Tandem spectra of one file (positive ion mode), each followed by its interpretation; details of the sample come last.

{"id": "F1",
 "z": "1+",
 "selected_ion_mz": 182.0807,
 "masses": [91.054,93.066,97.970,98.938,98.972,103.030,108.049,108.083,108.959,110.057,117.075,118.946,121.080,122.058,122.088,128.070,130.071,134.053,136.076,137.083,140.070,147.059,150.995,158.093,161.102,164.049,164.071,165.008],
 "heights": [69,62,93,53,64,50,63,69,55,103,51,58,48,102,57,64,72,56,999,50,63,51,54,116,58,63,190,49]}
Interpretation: Likely formula C9H11NO3 ([M+H]+, ion C9H12NO3+). RT 4.1 min.
Peak formulas, by exact mass: 91.054 = C7H7+ | 128.070 = C6H10NO2+ | 136.076 = C8H10NO+ | 140.070 = C7H10NO2+ | 164.071 = C9H10NO2+
Possible structures for C9H11NO3 [M+H]+ (probability): CCc1ccncc1C(O)C(=O)O (in silico) 0.08 | 3-Hydroxyphenylalanine, NC(Cc1cccc(O)c1)C(=O)O 0.04 | 3-oxo-1,2,3a,4,7,7a-hexahydroisoindole-1-carboxylic acid, O=C1NC(C(=O)O)C2CC=CCC12 0.04 | none of these 0.84

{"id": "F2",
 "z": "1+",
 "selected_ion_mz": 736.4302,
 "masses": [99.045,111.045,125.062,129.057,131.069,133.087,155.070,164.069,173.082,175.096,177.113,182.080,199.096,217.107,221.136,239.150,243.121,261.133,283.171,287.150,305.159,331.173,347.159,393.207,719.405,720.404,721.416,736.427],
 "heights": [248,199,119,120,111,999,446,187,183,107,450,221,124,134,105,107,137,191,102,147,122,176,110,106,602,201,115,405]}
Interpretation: The ion is C32H66NO17+. RT 4.1 min.
Peak formulas, by exact mass: 99.045 = C5H7O2+ | 111.045 = C6H7O2+ | 133.087 = C6H13O3+ | 155.070 = C8H11O3+ | 175.096 = C8H15O4+ | 177.113 = C8H17O4+ | 199.096 = C10H15O4+ | 217.107 = C10H17O5+ | 239.150 = C10H23O6+ | 243.121 = C12H19O5+ | 261.133 = C12H21O6+ | 287.150 = C14H23O6+ | 305.159 = C14H25O7+ | 331.173 = C16H27O7+ | 393.207 = C25H29O4+ | 719.405 = C32H63O17+ | 720.404 = C31H62NO17+ | 736.427 = C32H66NO17+ precursor

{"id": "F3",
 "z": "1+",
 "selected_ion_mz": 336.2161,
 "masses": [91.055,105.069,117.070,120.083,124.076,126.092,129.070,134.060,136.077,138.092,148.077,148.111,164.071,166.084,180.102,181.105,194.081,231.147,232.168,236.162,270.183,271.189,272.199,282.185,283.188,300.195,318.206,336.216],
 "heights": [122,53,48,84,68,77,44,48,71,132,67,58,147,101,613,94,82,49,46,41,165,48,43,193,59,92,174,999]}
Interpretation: Likely formula C19H29NO4 ([M+H]+, ion C19H30NO4+). RT 4.3 min.
Peak formulas, by exact mass: 91.055 = C7H7+ | 105.069 = C8H9+ | 117.070 = C9H9+ | 124.076 = C7H10NO+ | 126.092 = C7H12NO+ | 129.070 = C10H9+ | 134.060 = C8H8NO+ | 138.092 = C8H12NO+ | 148.111 = C10H14N+ | 164.071 = C9H10NO2+ | 180.102 = C10H14NO2+ | 194.081 = C10H12NO3+ | 271.189 = C15H27O4+ | 282.185 = C19H24NO+ | 300.195 = C19H26NO2+ | 318.206 = C19H28NO3+ | 336.216 = C19H30NO4+ precursor

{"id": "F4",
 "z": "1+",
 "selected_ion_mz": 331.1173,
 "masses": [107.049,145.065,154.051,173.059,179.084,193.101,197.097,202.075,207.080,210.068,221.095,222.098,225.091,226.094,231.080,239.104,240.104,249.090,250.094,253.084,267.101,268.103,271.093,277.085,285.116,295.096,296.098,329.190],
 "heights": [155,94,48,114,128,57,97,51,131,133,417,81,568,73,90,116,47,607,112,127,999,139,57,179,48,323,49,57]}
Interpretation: Likely formula C18H18O6 ([M+H]+, ion C18H19O6+). RT 4.6 min.
Peak formulas, by exact mass: 107.049 = C7H7O+ | 145.065 = C10H9O+ | 173.059 = C11H9O2+ | 179.084 = C14H11+ | 193.101 = C15H13+ | 197.097 = C14H13O+ | 207.080 = C15H11O+ | 210.068 = C14H10O2+• | 221.095 = C16H13O+ | 225.091 = C15H13O2+ | 231.080 = C17H11O+ | 249.090 = C17H13O2+ | 267.101 = C17H15O3+ | 277.085 = C18H13O3+ | 295.096 = C18H15O4+

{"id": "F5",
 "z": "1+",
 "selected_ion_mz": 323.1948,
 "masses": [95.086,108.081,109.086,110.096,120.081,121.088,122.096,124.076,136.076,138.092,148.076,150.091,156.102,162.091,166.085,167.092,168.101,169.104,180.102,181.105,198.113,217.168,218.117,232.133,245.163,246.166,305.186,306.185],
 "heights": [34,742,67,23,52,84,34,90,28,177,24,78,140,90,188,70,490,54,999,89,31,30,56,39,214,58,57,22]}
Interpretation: Ion formula probably C17H27N2O4+. RT 4.6 min.
Peak formulas, by exact mass: 108.081 = C7H10N+ | 120.081 = C8H10N+ | 124.076 = C7H10NO+ | 138.092 = C8H12NO+ | 150.091 = C9H12NO+ | 156.102 = C8H14NO2+ | 162.091 = C10H12NO+ | 166.085 = C9H12NO2+ | 168.101 = C9H14NO2+ | 180.102 = C10H14NO2+ | 218.117 = C13H16NO2+ | 245.163 = C15H21N2O+ | 305.186 = C17H25N2O3+

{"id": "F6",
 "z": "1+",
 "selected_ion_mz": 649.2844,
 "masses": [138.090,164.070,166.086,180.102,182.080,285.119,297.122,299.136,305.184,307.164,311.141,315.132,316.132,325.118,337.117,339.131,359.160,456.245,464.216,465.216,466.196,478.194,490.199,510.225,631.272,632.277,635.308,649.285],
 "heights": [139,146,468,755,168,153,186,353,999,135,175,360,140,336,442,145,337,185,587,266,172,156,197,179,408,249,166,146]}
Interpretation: Likely formula C34H40N4O9 ([M+H]+, ion C34H41N4O9+). Class: Tetrapyrroles and derivatives. RT 4.6 min.
Peak formulas, by exact mass: 138.090 = C6H10N4+• | 164.070 = C9H10NO2+ | 166.086 = C9H12NO2+ | 180.102 = C10H14NO2+ | 182.080 = C9H12NO3+ | 297.122 = C17H17N2O3+ | 305.184 = C17H25N2O3+ | 307.164 = C16H23N2O4+ | 315.132 = C17H19N2O4+ | 316.132 = C21H18NO2+ | 325.118 = C18H17N2O4+ | 337.117 = C19H17N2O4+ | 339.131 = C14H19N4O6+ | 359.160 = C19H23N2O5+ | 456.245 = C32H30N3+ | 464.216 = C26H30N3O5+ | 465.216 = C30H29N2O3+ | 466.196 = C25H28N3O6+ | 478.194 = C23H30N2O9+• | 631.272 = C34H39N4O8+ | 649.285 = C34H41N4O9+ precursor
Possible structures for C34H40N4O9 [M+H]+ (probability): CC1=C(CCO)C(=O)NC1Cc1[nH]c(C2c3[nH]c(Cc4[nH]c(C=O)c(C)c4CCO)c(C)c3C(=O)C2C(=O)O)c(CCC(=O)O)c1C (in silico) 0.12 | none of these 0.88

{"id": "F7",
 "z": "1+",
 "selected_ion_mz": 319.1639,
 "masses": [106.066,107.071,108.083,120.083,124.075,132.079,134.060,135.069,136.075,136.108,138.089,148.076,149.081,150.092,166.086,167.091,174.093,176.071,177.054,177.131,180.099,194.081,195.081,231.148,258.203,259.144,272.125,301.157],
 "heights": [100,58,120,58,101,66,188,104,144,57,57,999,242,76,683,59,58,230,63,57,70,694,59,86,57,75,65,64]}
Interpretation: Likely formula C17H22N2O4 ([M+H]+, ion C17H23N2O4+). RT 4.7 min.
Peak formulas, by exact mass: 106.066 = C7H8N+ | 107.071 = C4H11O3+ | 134.060 = C8H8NO+ | 136.075 = C8H10NO+ | 148.076 = C9H10NO+ | 150.092 = C9H12NO+ | 166.086 = C9H12NO2+ | 176.071 = C10H10NO2+ | 177.054 = C10H9O3+ | 194.081 = C10H12NO3+ | 195.081 = C14H11O+ | 231.148 = C14H19N2O+ | 259.144 = C15H19N2O2+

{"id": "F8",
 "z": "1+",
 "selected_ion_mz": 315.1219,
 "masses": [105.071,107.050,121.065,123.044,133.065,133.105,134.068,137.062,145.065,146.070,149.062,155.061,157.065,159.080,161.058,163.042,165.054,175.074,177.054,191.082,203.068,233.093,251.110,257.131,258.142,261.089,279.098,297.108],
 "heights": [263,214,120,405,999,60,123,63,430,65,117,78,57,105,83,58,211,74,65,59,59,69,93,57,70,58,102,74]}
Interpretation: Likely formula C18H18O5 ([M+H]+, ion C18H19O5+). Class: Furanoid lignans. RT 4.8 min.
Peak formulas, by exact mass: 105.071 = C8H9+ | 107.050 = C7H7O+ | 121.065 = C8H9O+ | 123.044 = C7H7O2+ | 133.065 = C9H9O+ | 145.065 = C10H9O+ | 157.065 = C11H9O+ | 159.080 = C11H11O+ | 165.054 = C9H9O3+ | 175.074 = C11H11O2+ | 177.054 = C10H9O3+
Possible structures for C18H18O5 [M+H]+ (probability): 5-Hydroxyenterolactone, O=C1OCC(Cc2cccc(O)c2)C1Cc1cc(O)cc(O)c1 0.21 | 4'-Hydroxyenterolactone, O=C1OCC(Cc2ccc(O)c(O)c2)C1Cc1cccc(O)c1 0.10 | 4-Hydroxyenterolactone, O=C1OCC(Cc2cccc(O)c2)C1Cc1ccc(O)c(O)c1 0.08 | 2-Hydroxyenterolactone, O=C1OCC(Cc2cccc(O)c2)C1Cc1cccc(O)c1O 0.04 | 6-Hydroxyenterolactone, O=C1OCC(Cc2cccc(O)c2)C1Cc1cc(O)ccc1O 0.04 | none of these 0.53

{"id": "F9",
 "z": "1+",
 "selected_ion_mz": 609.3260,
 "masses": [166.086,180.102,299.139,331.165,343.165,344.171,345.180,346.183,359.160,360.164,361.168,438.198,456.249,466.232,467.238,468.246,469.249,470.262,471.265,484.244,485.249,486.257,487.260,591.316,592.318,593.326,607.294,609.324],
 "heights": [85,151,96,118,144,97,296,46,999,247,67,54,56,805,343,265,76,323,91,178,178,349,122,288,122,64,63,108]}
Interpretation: Likely formula C33H44N4O7 ([M+H]+, ion C33H45N4O7+). Class: Tetrapyrroles and derivatives. RT 4.9 min.
Peak formulas, by exact mass: 166.086 = C9H12NO2+ | 180.102 = C10H14NO2+ | 299.139 = C17H19N2O3+ | 331.165 = C18H23N2O4+ | 343.165 = C19H23N2O4+ | 344.171 = C16H26NO7+ | 345.180 = C19H25N2O4+ | 359.160 = C19H23N2O5+ | 456.249 = C25H34N3O5+ | 466.232 = C26H32N3O5+ | 468.246 = C26H34N3O5+ | 470.262 = C26H36N3O5+ | 484.244 = C26H34N3O6+ | 486.257 = C26H36N3O6+ | 591.316 = C33H43N4O6+ | 609.324 = C33H45N4O7+ precursor

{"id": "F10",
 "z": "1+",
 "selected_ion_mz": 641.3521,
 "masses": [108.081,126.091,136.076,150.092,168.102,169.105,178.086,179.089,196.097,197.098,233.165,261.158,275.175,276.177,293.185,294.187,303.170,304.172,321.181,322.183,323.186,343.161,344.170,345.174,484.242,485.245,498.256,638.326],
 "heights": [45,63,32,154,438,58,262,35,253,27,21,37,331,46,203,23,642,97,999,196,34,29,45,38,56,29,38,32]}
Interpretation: The ion is C34H49N4O8+. This ion alone may not settle the call. RT 4.9 min.
Peak formulas, by exact mass: 108.081 = C7H10N+ | 126.091 = C7H12NO+ | 150.092 = C9H12NO+ | 168.102 = C9H14NO2+ | 178.086 = C10H12NO2+ | 196.097 = C10H14NO3+ | 275.175 = C16H23N2O2+ | 293.185 = C16H25N2O3+ | 303.170 = C17H23N2O3+ | 321.181 = C17H25N2O4+ | 344.170 = C16H26NO7+ | 484.242 = C26H34N3O6+

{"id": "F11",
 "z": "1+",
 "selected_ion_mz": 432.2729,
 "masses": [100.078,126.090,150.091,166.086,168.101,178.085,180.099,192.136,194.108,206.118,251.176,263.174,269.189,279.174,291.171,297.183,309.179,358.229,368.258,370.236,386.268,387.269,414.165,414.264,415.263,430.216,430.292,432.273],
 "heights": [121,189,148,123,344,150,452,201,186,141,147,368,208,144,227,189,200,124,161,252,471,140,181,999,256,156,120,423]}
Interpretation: The ion is C25H38NO5+. RT 5.0 min.
Peak formulas, by exact mass: 150.091 = C9H12NO+ | 166.086 = C9H12NO2+ | 168.101 = C9H14NO2+ | 178.085 = C10H12NO2+ | 194.108 = C15H14+• | 206.118 = C12H16NO2+ | 269.189 = C19H25O+ | 297.183 = C20H25O2+ | 368.258 = C24H34NO2+ | 370.236 = C23H32NO3+ | 386.268 = C24H36NO3+ | 414.264 = C25H36NO4+ | 432.273 = C25H38NO5+ precursor

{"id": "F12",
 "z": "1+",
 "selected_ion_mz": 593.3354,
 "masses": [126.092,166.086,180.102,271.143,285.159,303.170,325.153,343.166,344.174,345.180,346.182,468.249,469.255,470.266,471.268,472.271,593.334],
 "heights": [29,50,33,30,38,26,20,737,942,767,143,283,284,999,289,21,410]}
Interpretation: Likely formula C33H44N4O6 ([M+H]+, ion C33H45N4O6+). Class: Tetrapyrroles and derivatives. RT 5.1 min.
Peak formulas, by exact mass: 166.086 = C9H12NO2+ | 343.166 = C19H23N2O4+ | 344.174 = C22H22N3O+ | 345.180 = C19H25N2O4+ | 468.249 = C26H34N3O5+ | 469.255 = C28H37O6+ | 593.334 = C33H45N4O6+ precursor
Possible structures for C33H44N4O6 [M+H]+ (probability): Urobilinogen, CCC1=C(C)C(Cc2[nH]c(Cc3[nH]c(CC4NC(=O)C(C)=C4CC)c(C)c3CCC(=O)O)c(CCC(=O)O)c2C)NC1=O 0.30 | CCC1=C(C)C(Cc2[nH]c(Cc3[nH]c(CC4NC(=O)C(CC)=C4C)c(C)c3CCC(=O)O)c(CCC(=O)O)c2C)NC1=O 0.03 | CCC=C(C)C(Cc1[nH]c(C=C2N=C(CC3NC(=O)C(C)=C3CC)C(C)=C2CCC(=O)O)c(CCC(=O)O)c1C)NC=O 0.03 | none of these 0.64

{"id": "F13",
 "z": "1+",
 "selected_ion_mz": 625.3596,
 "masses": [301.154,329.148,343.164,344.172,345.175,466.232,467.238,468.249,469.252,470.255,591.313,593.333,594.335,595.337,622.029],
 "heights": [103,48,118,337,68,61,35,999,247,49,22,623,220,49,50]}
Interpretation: Likely formula C34H48N4O7 ([M+H]+, ion C34H49N4O7+). Class: Tetrapyrroles and derivatives. RT 5.1 min.
Peak formulas, by exact mass: 301.154 = C17H21N2O3+ | 329.148 = C18H21N2O4+ | 343.164 = C19H23N2O4+ | 344.172 = C19H24N2O4+• | 466.232 = C26H32N3O5+ | 468.249 = C26H34N3O5+ | 593.333 = C33H45N4O6+

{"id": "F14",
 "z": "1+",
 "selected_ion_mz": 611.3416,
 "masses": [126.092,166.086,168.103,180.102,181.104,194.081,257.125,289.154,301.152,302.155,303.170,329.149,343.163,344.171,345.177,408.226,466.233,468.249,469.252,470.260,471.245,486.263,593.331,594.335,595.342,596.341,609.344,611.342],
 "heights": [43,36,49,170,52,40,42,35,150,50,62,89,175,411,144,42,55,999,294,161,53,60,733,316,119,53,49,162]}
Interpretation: Likely formula C33H46N4O7 ([M+H]+, ion C33H47N4O7+). Class: Tetrapyrroles and derivatives. RT 5.2 min.
Peak formulas, by exact mass: 126.092 = C7H12NO+ | 168.103 = C9H14NO2+ | 180.102 = C10H14NO2+ | 257.125 = C10H17N4O4+ | 301.152 = C14H23NO6+• | 303.170 = C17H23N2O3+ | 329.149 = C18H21N2O4+ | 343.163 = C19H23N2O4+ | 344.171 = C16H26NO7+ | 408.226 = C24H30N3O3+ | 466.233 = C26H32N3O5+ | 468.249 = C26H34N3O5+ | 486.263 = C31H36NO4+ | 593.331 = C33H45N4O6+ | 611.342 = C33H47N4O7+ precursor
Possible structures for C33H46N4O7 [M+H]+ (probability): CCC1C(C=C2NC(Cc3[nH]c(CC4NC(=O)C(C(C)O)=C4C)c(C)c3CCC(=O)O)=C(CCC(=O)O)C2C)NC(=O)C1C 0.06 | CC=C1C(O)NC(Cc2[nH]c(C=c3[nH]c(=C(O)C4NC(=O)C(C)C4CC)c(C)c3CCC(=O)O)c(CCC(=O)O)c2C)C1C 0.06 | none of these 0.88

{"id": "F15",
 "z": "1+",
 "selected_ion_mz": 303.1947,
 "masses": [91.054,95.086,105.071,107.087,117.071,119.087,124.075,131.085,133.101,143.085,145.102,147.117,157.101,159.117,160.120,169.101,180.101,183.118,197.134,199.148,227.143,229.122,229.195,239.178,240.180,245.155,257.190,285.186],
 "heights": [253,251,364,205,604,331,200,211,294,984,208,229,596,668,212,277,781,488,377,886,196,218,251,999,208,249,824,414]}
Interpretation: The ion is C19H27O3+. RT 5.3 min.
Peak formulas, by exact mass: 91.054 = C7H7+ | 95.086 = C7H11+ | 105.071 = C8H9+ | 131.085 = C10H11+ | 133.101 = C10H13+ | 143.085 = C11H11+ | 145.102 = C11H13+ | 147.117 = C11H15+ | 157.101 = C12H13+ | 159.117 = C12H15+ | 169.101 = C13H13+ | 199.148 = C15H19+ | 227.143 = C16H19O+ | 229.122 = C15H17O2+ | 229.195 = C17H25+ | 239.178 = C18H23+ | 257.190 = C18H25O+ | 285.186 = C19H25O2+

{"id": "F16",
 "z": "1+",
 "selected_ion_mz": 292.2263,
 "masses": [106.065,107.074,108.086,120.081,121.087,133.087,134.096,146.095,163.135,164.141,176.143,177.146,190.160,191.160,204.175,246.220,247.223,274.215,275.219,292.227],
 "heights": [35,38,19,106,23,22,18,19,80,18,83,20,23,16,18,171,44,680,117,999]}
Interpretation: Likely formula C18H29NO2 ([M+H]+, ion C18H30NO2+). RT 5.3 min.
Peak formulas, by exact mass: 106.065 = C7H8N+ | 120.081 = C8H10N+ | 163.135 = C11H17N+• | 176.143 = C12H18N+ | 274.215 = C18H28NO+ | 292.227 = C18H30NO2+ precursor

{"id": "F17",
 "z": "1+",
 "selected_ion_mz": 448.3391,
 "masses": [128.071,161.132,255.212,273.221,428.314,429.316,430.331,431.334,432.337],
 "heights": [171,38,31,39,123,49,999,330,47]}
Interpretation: The ion is C27H46NO4+. Class: Steroids and steroid derivatives. RT 5.3 min.
Peak formulas, by exact mass: 128.071 = C6H10NO2+ | 430.331 = C27H44NO3+

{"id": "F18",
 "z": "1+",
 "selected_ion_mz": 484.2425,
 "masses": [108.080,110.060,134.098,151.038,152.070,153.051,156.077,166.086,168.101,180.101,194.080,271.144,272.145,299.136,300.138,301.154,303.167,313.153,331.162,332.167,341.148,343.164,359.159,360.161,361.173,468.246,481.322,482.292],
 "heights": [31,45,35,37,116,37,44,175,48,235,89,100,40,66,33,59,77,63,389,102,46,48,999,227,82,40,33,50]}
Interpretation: Likely formula C26H33N3O6 ([M+H]+, ion C26H34N3O6+). Class: Tetrapyrroles and derivatives. RT 5.7 min.
Peak formulas, by exact mass: 110.060 = C6H8NO+ | 152.070 = C8H10NO2+ | 156.077 = C6H10N3O2+ | 166.086 = C9H12NO2+ | 180.101 = C10H14NO2+ | 194.080 = C10H12NO3+ | 271.144 = C16H19N2O2+ | 301.154 = C17H21N2O3+ | 313.153 = C18H21N2O3+ | 341.148 = C19H21N2O4+ | 343.164 = C19H23N2O4+ | 359.159 = C19H23N2O5+

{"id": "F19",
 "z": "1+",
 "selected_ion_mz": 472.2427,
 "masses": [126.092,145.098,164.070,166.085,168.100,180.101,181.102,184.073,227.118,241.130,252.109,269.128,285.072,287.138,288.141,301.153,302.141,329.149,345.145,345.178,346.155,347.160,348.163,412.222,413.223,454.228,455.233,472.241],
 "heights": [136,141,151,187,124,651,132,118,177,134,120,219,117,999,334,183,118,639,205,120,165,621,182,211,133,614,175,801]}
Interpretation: Likely formula C25H33N3O6 ([M+H]+, ion C25H34N3O6+). RT 5.7 min.
Peak formulas, by exact mass: 126.092 = C7H12NO+ | 164.070 = C9H10NO2+ | 166.085 = C9H12NO2+ | 180.101 = C10H14NO2+ | 184.073 = C9H12O4+• | 227.118 = C14H15N2O+ | 241.130 = C12H19NO4+• | 269.128 = C16H17N2O2+ | 287.138 = C16H19N2O3+ | 301.153 = C17H21N2O3+ | 329.149 = C18H21N2O4+ | 345.145 = C18H21N2O5+ | 345.178 = C19H25N2O4+ | 346.155 = C23H22O3+• | 347.160 = C18H23N2O5+ | 412.222 = C23H30N3O4+ | 472.241 = C25H34N3O6+ precursor

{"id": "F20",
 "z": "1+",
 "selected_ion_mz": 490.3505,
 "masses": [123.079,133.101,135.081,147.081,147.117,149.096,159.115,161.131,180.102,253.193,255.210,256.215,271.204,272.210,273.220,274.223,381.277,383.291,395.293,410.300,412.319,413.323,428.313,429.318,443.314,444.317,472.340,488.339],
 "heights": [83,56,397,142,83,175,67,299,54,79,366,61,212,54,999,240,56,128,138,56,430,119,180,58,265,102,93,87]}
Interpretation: The ion is C29H48NO5+. Class: Steroids and steroid derivatives. RT 5.8 min.
Peak formulas, by exact mass: 133.101 = C10H13+ | 135.081 = C9H11O+ | 147.081 = C10H11O+ | 147.117 = C11H15+ | 149.096 = C10H13O+ | 180.102 = C10H14NO2+ | 253.193 = C19H25+ | 255.210 = C19H27+ | 271.204 = C19H27O+ | 273.220 = C19H29O+ | 381.277 = C26H37O2+ | 395.293 = C27H39O2+ | 412.319 = C27H42NO2+ | 428.313 = C27H42NO3+ | 443.314 = C28H43O4+ | 472.340 = C29H46NO4+

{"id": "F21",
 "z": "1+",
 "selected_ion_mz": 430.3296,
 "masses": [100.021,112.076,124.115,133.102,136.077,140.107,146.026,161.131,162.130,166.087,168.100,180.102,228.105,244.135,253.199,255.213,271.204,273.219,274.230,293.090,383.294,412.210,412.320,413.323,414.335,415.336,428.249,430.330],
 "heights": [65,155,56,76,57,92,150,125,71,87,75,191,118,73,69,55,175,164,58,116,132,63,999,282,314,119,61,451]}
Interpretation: The ion is C27H44NO3+. RT 6.0 min.
Peak formulas, by exact mass: 112.076 = C6H10NO+ | 140.107 = C8H14NO+ | 166.087 = C9H12NO2+ | 180.102 = C10H14NO2+ | 271.204 = C19H27O+ | 383.294 = C26H39O2+ | 412.320 = C27H42NO2+ | 430.330 = C27H44NO3+ precursor

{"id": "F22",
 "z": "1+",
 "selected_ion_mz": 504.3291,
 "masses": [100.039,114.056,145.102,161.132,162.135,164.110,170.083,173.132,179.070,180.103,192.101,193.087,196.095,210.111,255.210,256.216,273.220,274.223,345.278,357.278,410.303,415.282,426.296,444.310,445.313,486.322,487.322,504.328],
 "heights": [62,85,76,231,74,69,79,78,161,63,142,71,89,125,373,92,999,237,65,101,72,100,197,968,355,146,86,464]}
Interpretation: Likely formula C29H45NO6 ([M+H]+, ion C29H46NO6+). Class: Steroids and steroid derivatives. RT 6.2 min.
Peak formulas, by exact mass: 100.039 = C4H6NO2+ | 161.132 = C12H17+ | 173.132 = C13H17+ | 179.070 = C10H11O3+ | 210.111 = C11H16NO3+ | 255.210 = C19H27+ | 273.220 = C19H29O+ | 345.278 = C23H37O2+ | 357.278 = C24H37O2+ | 415.282 = C26H39O4+ | 426.296 = C24H42O6+• | 444.310 = C27H42NO4+ | 486.322 = C29H44NO5+ | 504.328 = C29H46NO6+ precursor
Possible structures for C29H45NO6 [M+H]+ (probability): CC(=O)OC1CC(C(=O)O)CNC12OC1CC3C4CCC5CC(O)CCC5(C)C4CCC3(C)C1C2C (in silico) 0.11 | none of these 0.89

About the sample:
Organism or sample type: Homo sapiens
Instrument: maXis
Preparation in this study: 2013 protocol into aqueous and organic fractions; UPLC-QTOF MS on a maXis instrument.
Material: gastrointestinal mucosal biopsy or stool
Method: aqueous extract, maXis
Study: Human dataset
Repository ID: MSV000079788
